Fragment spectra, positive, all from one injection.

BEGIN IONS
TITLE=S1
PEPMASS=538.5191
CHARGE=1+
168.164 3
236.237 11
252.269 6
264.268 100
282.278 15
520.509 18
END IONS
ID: Level 3: Cer 18:1;O2/16:0 | C34H67NO3 | [M+H]+. Elutes at 8.9 min. Collision energy 22.5.
Peaks: 236.237 = C16H30N+ | 252.269 = C17H34N+ | 264.268 = C18H34N+ | 282.278 = C18H36NO+ | 520.509 = C34H66NO2+ (H2O lost)

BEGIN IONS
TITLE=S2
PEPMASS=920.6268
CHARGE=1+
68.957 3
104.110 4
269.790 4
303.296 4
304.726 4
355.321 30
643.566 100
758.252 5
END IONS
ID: Lipid: PI 39:3 (C48H87O13P, [M+NH4]+). Only the total of carbons and double bonds is known. Elutes at 9.0 min. Collision energy 22.5.
Peaks: 355.321 = C22H43O3+ | 643.566 = C42H75O4+

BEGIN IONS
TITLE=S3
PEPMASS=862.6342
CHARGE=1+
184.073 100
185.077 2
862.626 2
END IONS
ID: phosphatidylcholine; PC 42:6; C50H88NO8P; [M+H]+. Elutes at 9.0 min. Collision energy 22.5.
Peaks: 184.073 = C5H15NO4P+ | 862.626 = C50H89NO8P+ (precursor)

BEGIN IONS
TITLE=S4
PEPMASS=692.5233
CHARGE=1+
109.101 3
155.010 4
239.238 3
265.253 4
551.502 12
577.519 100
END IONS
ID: The ion is C37H75NO8P+. Class: Glycerophospholipids. Elutes at 9.0 min. Collision energy 22.5.
Peaks: 155.010 = C3H8O5P+ | 265.253 = C18H33O+ | 551.502 = C35H67O4+

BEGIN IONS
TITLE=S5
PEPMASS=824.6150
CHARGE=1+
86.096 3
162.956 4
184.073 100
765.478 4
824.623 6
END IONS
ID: C47H87NO8P+; most likely C47H86NO8P as [M+H]+. No structure assigned. Elutes at 9.0 min. Collision energy 22.5.
Peaks: 184.073 = C5H15NO4P+ | 824.623 = C47H87NO8P+ (precursor)

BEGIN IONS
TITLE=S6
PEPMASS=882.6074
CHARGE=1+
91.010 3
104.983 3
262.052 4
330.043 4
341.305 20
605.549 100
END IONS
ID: Fragments are those of a phosphatidylinositol. Mass fits PI 36:1, C45H85O13P, as [M+NH4]+. Only the total of carbons and double bonds is known. Elutes at 9.0 min. Collision energy 22.5.
Peaks: 330.043 = C5H17NO13P+ | 341.305 = C21H41O3+ | 605.549 = C39H73O4+

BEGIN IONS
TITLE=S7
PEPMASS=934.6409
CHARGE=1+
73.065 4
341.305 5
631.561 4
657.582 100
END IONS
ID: PI 40:3, C49H89O13P, [M+NH4]+; phosphatidylinositol by its class-specific fragments. Elutes at 9.0 min. Collision energy 22.5.
Peaks: 73.065 = C4H9O+ | 341.305 = C21H41O3+ | 657.582 = C43H77O4+

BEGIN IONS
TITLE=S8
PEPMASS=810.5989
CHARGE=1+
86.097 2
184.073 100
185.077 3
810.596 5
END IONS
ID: C46H85NO8P+; most likely C46H84NO8P as [M+H]+. No structure assigned. Elutes at 9.0 min. Collision energy 22.5.
Peaks: 184.073 = C5H15NO4P+ | 810.596 = C46H85NO8P+ (precursor)

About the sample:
Organism or sample type: Homo sapiens
MS platform: Thermo Q Exactive Orbitrap
Treatment: desaturase inhibitor
Strain: HepG2
Material: HepG2 cells
Method: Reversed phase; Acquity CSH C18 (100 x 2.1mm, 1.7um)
Time: 24 h
Data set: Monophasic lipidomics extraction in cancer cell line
